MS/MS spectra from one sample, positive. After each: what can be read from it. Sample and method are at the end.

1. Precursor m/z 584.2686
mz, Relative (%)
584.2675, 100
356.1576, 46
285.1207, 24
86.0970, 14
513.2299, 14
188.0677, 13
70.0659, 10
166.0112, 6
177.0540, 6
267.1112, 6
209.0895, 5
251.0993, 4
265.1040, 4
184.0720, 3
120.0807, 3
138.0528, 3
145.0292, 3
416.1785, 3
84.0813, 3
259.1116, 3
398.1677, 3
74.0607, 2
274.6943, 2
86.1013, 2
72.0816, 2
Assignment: Ion C27H39N5NaO8+, likely [M+Na]+ of C27H39N5O8; structure open. Likely class: Polypeptides. Another ion of the same compound would help confirm this. Elutes at 96 s.
Peak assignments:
m/z 584.2675 C27H39N5NaO8+ precursor
m/z 398.1677 C16H24N5O7+ loss of C11H15NaO
m/z 267.1112 C14H16N2NaO2+
m/z 259.1116 C19H15O+
m/z 251.0993 C7H15N4O6+
m/z 209.0895 C8H14N2NaO3+
m/z 184.0720 C7H10N3O3+
m/z 177.0540 C10H9O3+
m/z 166.0112 C5H5NNaO4+
m/z 145.0292 C9H5O2+
m/z 138.0528 C5H9NNaO2+
m/z 120.0807 C8H10N+
m/z 86.0970 C5H12N+
m/z 84.0813 C5H10N+
m/z 74.0607 C3H8NO+
m/z 72.0816 C4H10N+
m/z 70.0659 C4H8N+

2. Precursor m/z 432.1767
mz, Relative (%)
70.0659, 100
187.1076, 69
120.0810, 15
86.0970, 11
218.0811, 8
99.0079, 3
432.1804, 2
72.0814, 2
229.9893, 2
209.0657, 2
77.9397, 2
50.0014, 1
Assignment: Ion C21H26N3O7+, likely [M+H]+ of C21H25N3O7; structure open. Elutes at 103 s.
Peak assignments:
m/z 432.1804 C21H26N3O7+ precursor
m/z 218.0811 C12H12NO3+
m/z 187.1076 C8H15N2O3+
m/z 120.0810 C8H10N+
m/z 86.0970 C5H12N+
m/z 70.0659 C4H8N+
Candidates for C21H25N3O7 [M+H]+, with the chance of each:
CC(NC(=O)C1CCCN1C(=O)C(Cc1ccccc1)NC(=O)C=CC(=O)O)C(=O)O (in silico), p=0.10
not listed, p=0.90

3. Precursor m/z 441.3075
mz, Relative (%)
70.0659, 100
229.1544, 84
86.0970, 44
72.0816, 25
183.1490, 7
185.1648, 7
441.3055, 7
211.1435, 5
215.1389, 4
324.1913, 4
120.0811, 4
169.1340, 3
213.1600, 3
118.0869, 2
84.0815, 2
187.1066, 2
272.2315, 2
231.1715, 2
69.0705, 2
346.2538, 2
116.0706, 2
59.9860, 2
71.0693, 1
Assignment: Ion C22H41N4O5+, likely [M+H]+ of C22H40N4O5; structure open. Likely class: Polypeptides. Elutes at 101 s.
Peak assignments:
m/z 441.3055 C22H41N4O5+ precursor
m/z 229.1544 C11H21N2O3+
m/z 211.1435 C11H19N2O2+
m/z 185.1648 C10H21N2O+
m/z 183.1490 C10H19N2O+
m/z 86.0970 C5H12N+
m/z 72.0816 C4H10N+
m/z 70.0659 C4H8N+

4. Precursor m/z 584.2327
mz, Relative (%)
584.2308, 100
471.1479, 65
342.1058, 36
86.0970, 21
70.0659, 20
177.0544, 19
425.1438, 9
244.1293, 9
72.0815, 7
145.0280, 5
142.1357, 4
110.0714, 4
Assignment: Ion C26H35N5NaO9+, likely [M+Na]+ of C26H35N5O9; structure open. Another ion of the same compound would help confirm this. Elutes at 102 s.
Peak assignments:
m/z 584.2308 C26H35N5NaO9+ precursor
m/z 471.1479 C20H24N4NaO8+ loss of C6H11NO
m/z 425.1438 C19H22N4NaO6+ loss of C7H13NO3
m/z 244.1293 C10H18N3O4+
m/z 177.0544 C10H9O3+
m/z 145.0280 C9H5O2+
m/z 110.0714 C5H8N3+
m/z 86.0970 C5H12N+
m/z 72.0815 C4H10N+
m/z 70.0659 C4H8N+

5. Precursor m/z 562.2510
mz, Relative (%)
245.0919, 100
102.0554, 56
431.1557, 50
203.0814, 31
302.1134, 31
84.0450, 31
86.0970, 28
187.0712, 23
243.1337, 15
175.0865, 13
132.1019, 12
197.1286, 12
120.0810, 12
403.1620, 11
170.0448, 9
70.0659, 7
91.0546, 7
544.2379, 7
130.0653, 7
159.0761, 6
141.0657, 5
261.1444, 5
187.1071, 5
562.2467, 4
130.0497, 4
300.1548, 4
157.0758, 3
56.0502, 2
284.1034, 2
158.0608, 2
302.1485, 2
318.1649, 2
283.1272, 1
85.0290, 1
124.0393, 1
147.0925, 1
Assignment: Ion C26H36N5O9+, likely [M+H]+ of C26H35N5O9; structure open. Elutes at 102 s.
Peak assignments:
m/z 562.2467 C26H36N5O9+ precursor
m/z 431.1557 C20H23N4O7+ loss of C6H13NO2
m/z 403.1620 C19H23N4O6+ loss of C7H13NO3
m/z 302.1134 C15H16N3O4+
m/z 261.1444 C11H21N2O5+
m/z 245.0919 C13H13N2O3+
m/z 243.1337 C11H19N2O4+
m/z 203.0814 C11H11N2O2+
m/z 197.1286 C10H17N2O2+
m/z 187.1071 C8H15N2O3+
m/z 187.0712 C7H11N2O4+
m/z 175.0865 C10H11N2O+
m/z 170.0448 C7H8NO4+
m/z 159.0761 C6H11N2O3+
m/z 141.0657 C6H9N2O2+
m/z 132.1019 C6H14NO2+
m/z 130.0653 C9H8N+
m/z 130.0497 C5H8NO3+
m/z 120.0810 C8H10N+
m/z 102.0554 C4H8NO2+
m/z 91.0546 C7H7+
m/z 86.0970 C5H12N+
m/z 84.0450 C4H6NO+
m/z 70.0659 C4H8N+

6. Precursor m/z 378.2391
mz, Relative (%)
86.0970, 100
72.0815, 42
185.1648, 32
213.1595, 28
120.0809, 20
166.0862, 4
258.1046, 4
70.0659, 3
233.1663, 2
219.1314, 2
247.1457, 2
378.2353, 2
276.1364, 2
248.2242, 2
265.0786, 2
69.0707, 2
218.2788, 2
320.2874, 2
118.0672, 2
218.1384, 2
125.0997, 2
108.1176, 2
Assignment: Ion C20H32N3O4+, likely [M+H]+ of C20H31N3O4; structure open. Likely class: Polypeptides. Elutes at 97 s.
Peak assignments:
m/z 378.2353 C20H32N3O4+ precursor
m/z 213.1595 C11H21N2O2+ loss of C9H11NO2
m/z 185.1648 C10H21N2O+ loss of C10H11NO3
m/z 120.0809 C8H10N+
m/z 86.0970 C5H12N+
m/z 72.0815 C4H10N+
Candidates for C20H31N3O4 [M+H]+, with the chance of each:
Ile-Val-Phe, CCC(C)C(N)C(=O)NC(C(=O)NC(Cc1ccccc1)C(=O)O)C(C)C, p=0.44
Leu-Val-Phe, CC(C)CC(N)C(=O)NC(C(=O)NC(Cc1ccccc1)C(=O)O)C(C)C, p=0.04
Val-Ile-Phe, CCC(C)C(NC(=O)C(N)C(C)C)C(=O)NC(Cc1ccccc1)C(=O)O, p=0.03
not listed, p=0.49

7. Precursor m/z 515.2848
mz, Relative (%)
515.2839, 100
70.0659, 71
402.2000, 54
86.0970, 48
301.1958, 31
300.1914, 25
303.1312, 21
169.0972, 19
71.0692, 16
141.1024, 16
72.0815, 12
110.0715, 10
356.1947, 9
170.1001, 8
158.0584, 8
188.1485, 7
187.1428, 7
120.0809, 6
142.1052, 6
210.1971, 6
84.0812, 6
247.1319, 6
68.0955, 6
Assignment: Ion C25H40N4NaO6+, likely [M+Na]+ of C25H40N4O6; structure open. Another ion of the same compound would help confirm this. Elutes at 99 s.
Peak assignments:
m/z 515.2839 C25H40N4NaO6+ precursor
m/z 402.2000 C19H29N3NaO5+ loss of C6H11NO
m/z 356.1947 C18H27N3NaO3+ loss of C7H13NO3
m/z 301.1958 C23H25+
m/z 210.1971 C12H24N3+
m/z 169.0972 C8H13N2O2+
m/z 158.0584 C8H9NNaO+
m/z 141.1024 C7H13N2O+
m/z 120.0809 C8H10N+
m/z 110.0715 C5H8N3+
m/z 86.0970 C5H12N+
m/z 84.0812 C5H10N+
m/z 72.0815 C4H10N+
m/z 70.0659 C4H8N+

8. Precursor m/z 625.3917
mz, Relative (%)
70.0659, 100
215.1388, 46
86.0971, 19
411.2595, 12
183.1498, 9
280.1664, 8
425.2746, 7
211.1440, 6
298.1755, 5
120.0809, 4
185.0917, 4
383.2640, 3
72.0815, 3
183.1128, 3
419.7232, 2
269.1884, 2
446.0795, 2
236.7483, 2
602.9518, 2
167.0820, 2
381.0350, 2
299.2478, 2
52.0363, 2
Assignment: Ion C30H53N6O8+, likely [M+H]+ of C30H52N6O8; structure open. Likely class: Polypeptides. Elutes at 105 s.
Peak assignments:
m/z 411.2595 C20H35N4O5+
m/z 280.1664 C14H22N3O3+
m/z 215.1388 C10H19N2O3+
m/z 211.1440 C11H19N2O2+
m/z 185.0917 C8H13N2O3+
m/z 183.1498 C10H19N2O+
m/z 120.0809 C8H10N+
m/z 86.0971 C5H12N+
m/z 70.0659 C4H8N+

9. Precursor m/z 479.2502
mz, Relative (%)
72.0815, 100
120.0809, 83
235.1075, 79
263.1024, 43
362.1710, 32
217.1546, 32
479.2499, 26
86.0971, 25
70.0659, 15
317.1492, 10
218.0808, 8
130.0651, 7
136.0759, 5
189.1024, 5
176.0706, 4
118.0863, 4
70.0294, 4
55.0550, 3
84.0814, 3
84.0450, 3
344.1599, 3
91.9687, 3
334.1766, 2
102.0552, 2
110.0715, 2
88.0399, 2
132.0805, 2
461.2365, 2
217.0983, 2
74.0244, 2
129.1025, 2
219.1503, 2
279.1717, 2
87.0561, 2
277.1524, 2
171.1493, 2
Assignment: Ion C23H35N4O7+, likely [M+H]+ of C23H34N4O7; structure open. Likely class: Polypeptides. Elutes at 98 s.
Peak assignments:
m/z 479.2499 C23H35N4O7+ precursor
m/z 362.1710 C18H24N3O5+ loss of C5H11NO2
m/z 317.1492 C17H21N2O4+ loss of C6H14N2O3
m/z 263.1024 C13H15N2O4+
m/z 235.1075 C12H15N2O3+
m/z 218.0808 C12H12NO3+
m/z 217.1546 C10H21N2O3+
m/z 189.1024 C11H13N2O+
m/z 136.0759 C8H10NO+
m/z 130.0651 C9H8N+
m/z 120.0809 C8H10N+
m/z 86.0971 C5H12N+
m/z 72.0815 C4H10N+
m/z 70.0659 C4H8N+
Candidates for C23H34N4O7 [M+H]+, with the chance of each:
CC(C)C(NC(=O)C(NC(=O)C(CC(=O)O)NC(=O)C(N)Cc1ccccc1)C(C)C)C(=O)O (in silico), p=0.13
not listed, p=0.87

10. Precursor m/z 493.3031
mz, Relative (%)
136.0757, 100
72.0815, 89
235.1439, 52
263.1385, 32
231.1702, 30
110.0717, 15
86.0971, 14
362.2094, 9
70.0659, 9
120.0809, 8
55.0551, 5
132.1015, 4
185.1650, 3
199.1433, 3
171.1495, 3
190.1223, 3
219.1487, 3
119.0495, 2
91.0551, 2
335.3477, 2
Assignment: Ion C25H41N4O6+, likely [M+H]+ of C25H40N4O6; structure open. Elutes at 98 s.
Peak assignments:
m/z 263.1385 C14H19N2O3+
m/z 235.1439 C13H19N2O2+
m/z 231.1702 C11H23N2O3+
m/z 136.0757 C8H10NO+
m/z 120.0809 C8H10N+
m/z 110.0717 C5H8N3+
m/z 86.0971 C5H12N+
m/z 72.0815 C4H10N+
m/z 70.0659 C4H8N+
m/z 55.0551 C4H7+
Candidates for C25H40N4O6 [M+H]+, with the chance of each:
CCC(C)C(NC(=O)C(NC(=O)C(NC(=O)C(N)Cc1ccc(O)cc1)C(C)C)C(C)C)C(=O)O (in silico), p=0.07
CC(C)CC(NC(=O)C(NC(=O)C(NC(=O)C(N)Cc1ccc(O)cc1)C(C)C)C(C)C)C(=O)O (in silico), p=0.05
not listed, p=0.88

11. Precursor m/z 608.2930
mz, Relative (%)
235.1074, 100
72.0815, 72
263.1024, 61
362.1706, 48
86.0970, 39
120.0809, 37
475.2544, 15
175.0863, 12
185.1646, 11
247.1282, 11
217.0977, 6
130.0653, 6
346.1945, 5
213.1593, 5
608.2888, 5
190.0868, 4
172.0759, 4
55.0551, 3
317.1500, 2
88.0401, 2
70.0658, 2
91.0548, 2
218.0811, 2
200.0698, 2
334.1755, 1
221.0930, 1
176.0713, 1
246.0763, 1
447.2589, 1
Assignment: Ion C28H42N5O10+, likely [M+H]+ of C28H41N5O10; structure open. Elutes at 97 s.
Peak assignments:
m/z 608.2888 C28H42N5O10+ precursor
m/z 362.1706 C18H24N3O5+
m/z 346.1945 C10H28N5O8+
m/z 263.1024 C13H15N2O4+
m/z 235.1074 C12H15N2O3+
m/z 217.0977 C12H13N2O2+
m/z 213.1593 C11H21N2O2+
m/z 190.0868 C11H12NO2+
m/z 185.1646 C10H21N2O+
m/z 175.0863 C10H11N2O+
m/z 130.0653 C9H8N+
m/z 120.0809 C8H10N+
m/z 86.0970 C5H12N+
m/z 72.0815 C4H10N+
Candidates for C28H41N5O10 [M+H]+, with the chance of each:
CC(C)CC(NC(=O)C(NC(=O)C(Cc1ccccc1)NC(=O)C(N)CC(=O)O)C(C)C)C(=O)NC(CC(=O)O)C(=O)O (in silico), p=0.11
CCC(C)C(NC(=O)C(NC(=O)C(Cc1ccccc1)NC(=O)C(N)CC(=O)O)C(C)C)C(=O)NC(CC(=O)O)C(=O)O (in silico), p=0.04
not listed, p=0.85

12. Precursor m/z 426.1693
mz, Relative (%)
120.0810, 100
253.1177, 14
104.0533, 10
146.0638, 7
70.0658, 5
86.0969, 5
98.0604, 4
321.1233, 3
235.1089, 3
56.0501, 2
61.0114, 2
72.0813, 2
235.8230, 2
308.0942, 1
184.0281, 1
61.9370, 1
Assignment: Ion C19H28N3O6S+, likely [M+H]+ of C19H27N3O6S; structure open. Likely class: Polypeptides. Elutes at 99 s.
Peak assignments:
m/z 253.1177 C12H17N2O4+ loss of C7H11NO2S
m/z 146.0638 C6H12NOS+
m/z 120.0810 C8H10N+
m/z 104.0533 C4H10NS+
m/z 98.0604 C5H8NO+
m/z 86.0969 C5H12N+
m/z 70.0658 C4H8N+
Candidates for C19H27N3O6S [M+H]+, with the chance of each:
CSCCC(NC(C)=O)C(=O)NC(Cc1ccccc1)C(=O)NC(CO)C(=O)O (in silico), p=0.23
not listed, p=0.77

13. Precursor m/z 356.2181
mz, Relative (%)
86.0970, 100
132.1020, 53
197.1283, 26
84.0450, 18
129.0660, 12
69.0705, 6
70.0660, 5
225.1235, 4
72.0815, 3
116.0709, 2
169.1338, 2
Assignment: Composition C17H30N3O5+; not identified further. Elutes at 103 s.
Peak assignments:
m/z 197.1283 C10H17N2O2+ loss of C7H13NO3
m/z 132.1020 C6H14NO2+
m/z 129.0660 C5H9N2O2+
m/z 86.0970 C5H12N+
m/z 84.0450 C4H6NO+
m/z 70.0660 C4H8N+
m/z 69.0705 C5H9+

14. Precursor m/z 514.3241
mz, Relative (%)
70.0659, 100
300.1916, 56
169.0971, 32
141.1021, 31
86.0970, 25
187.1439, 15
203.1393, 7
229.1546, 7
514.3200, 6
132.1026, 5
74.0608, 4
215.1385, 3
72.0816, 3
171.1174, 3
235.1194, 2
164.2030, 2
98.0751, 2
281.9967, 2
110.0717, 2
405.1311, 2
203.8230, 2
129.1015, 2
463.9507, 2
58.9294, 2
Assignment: Ion C24H44N5O7+, likely [M+H]+ of C24H43N5O7; structure open. Likely class: Polypeptides. Elutes at 100 s.
Peak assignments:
m/z 514.3200 C24H44N5O7+ precursor
m/z 300.1916 C14H26N3O4+
m/z 229.1546 C11H21N2O3+
m/z 203.1393 C9H19N2O3+
m/z 187.1439 C9H19N2O2+
m/z 169.0971 C8H13N2O2+
m/z 141.1021 C7H13N2O+
m/z 132.1026 C6H14NO2+
m/z 86.0970 C5H12N+
m/z 70.0659 C4H8N+

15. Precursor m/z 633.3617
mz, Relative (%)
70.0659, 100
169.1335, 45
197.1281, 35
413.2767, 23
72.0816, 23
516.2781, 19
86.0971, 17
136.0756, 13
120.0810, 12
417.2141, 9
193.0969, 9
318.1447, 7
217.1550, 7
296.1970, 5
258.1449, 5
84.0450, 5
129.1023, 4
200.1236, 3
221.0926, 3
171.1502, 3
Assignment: Ion C31H49N6O8+, likely [M+H]+ of C31H48N6O8; structure open. Likely class: Polypeptides. Elutes at 96 s.
Peak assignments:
m/z 417.2141 C21H29N4O5+
m/z 413.2767 C20H37N4O5+
m/z 318.1447 C16H20N3O4+
m/z 296.1970 C15H26N3O3+
m/z 258.1449 C11H20N3O4+
m/z 217.1550 C10H21N2O3+
m/z 197.1281 C10H17N2O2+
m/z 193.0969 C10H13N2O2+
m/z 169.1335 C9H17N2O+
m/z 136.0756 C8H10NO+
m/z 129.1023 C6H13N2O+
m/z 120.0810 C8H10N+
m/z 86.0971 C5H12N+
m/z 84.0450 C4H6NO+
m/z 72.0816 C4H10N+
m/z 70.0659 C4H8N+
Candidates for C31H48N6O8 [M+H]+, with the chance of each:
CC(C)C(NC(=O)C(NC(=O)C(NC(=O)C1CCCN1C(=O)C(Cc1ccc(O)cc1)NC(=O)CN)C(C)C)C(C)C)C(=O)O (in silico), p=0.22
not listed, p=0.78

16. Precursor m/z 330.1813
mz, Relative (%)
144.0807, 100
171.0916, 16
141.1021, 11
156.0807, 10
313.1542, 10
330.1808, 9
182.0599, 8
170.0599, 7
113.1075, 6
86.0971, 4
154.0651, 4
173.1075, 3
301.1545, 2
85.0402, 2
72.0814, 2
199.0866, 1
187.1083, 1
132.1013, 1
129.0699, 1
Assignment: Ion C18H24N3O3+, likely [M+H]+ of C18H23N3O3; structure open. Likely class: Carboxylic acids and derivatives. Elutes at 105 s.
Peak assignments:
m/z 330.1808 C18H24N3O3+ precursor
m/z 313.1542 C18H21N2O3+ loss of NH3
m/z 182.0599 C12H8NO+ loss of C6H16N2O2
m/z 171.0916 C11H11N2+ loss of C7H13NO3
m/z 170.0599 C11H8NO+ loss of C7H16N2O2
m/z 156.0807 C11H10N+ loss of C7H14N2O3
m/z 144.0807 C10H10N+ loss of C8H14N2O3
m/z 141.1021 C7H13N2O+ loss of C11H11NO2
m/z 113.1075 C6H13N2+
m/z 86.0971 C5H12N+
Candidates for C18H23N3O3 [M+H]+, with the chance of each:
CC(C)CC(NC(=O)C1Cc2c([nH]c3ccccc23)CN1)C(=O)O (in silico), p=0.10
CCC(C)C(NC(=O)C1Cc2c([nH]c3ccccc23)CN1)C(=O)O (in silico), p=0.03
not listed, p=0.87

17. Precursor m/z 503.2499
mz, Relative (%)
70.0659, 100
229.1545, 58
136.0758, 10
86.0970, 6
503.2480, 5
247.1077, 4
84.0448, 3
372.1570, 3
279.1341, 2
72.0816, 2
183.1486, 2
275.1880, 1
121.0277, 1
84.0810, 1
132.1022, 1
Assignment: Composition C25H35N4O7+; not identified further. Likely class: Polypeptides. Elutes at 99 s.
Peak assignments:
m/z 503.2480 C25H35N4O7+ precursor
m/z 247.1077 C13H15N2O3+
m/z 229.1545 C11H21N2O3+
m/z 136.0758 C8H10NO+
m/z 86.0970 C5H12N+
m/z 70.0659 C4H8N+

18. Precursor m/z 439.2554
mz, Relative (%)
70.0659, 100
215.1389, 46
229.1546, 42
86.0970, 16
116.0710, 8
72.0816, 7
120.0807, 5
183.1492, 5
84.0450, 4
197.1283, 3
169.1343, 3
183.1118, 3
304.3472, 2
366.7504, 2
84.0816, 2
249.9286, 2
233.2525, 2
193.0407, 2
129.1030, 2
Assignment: Ion C21H35N4O6+, likely [M+H]+ of C21H34N4O6; structure open. Elutes at 100 s.
Peak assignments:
m/z 229.1546 C11H21N2O3+
m/z 215.1389 C10H19N2O3+
m/z 183.1492 C10H19N2O+
m/z 120.0807 C8H10N+
m/z 116.0710 C5H10NO2+
m/z 86.0970 C5H12N+
m/z 72.0816 C4H10N+
m/z 70.0659 C4H8N+

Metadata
Species: Solanum tuberosum
Mass spectrometer: Orbitrap
Extract: methanol with 1% acetic acid
Material: tuber skin (periderm)
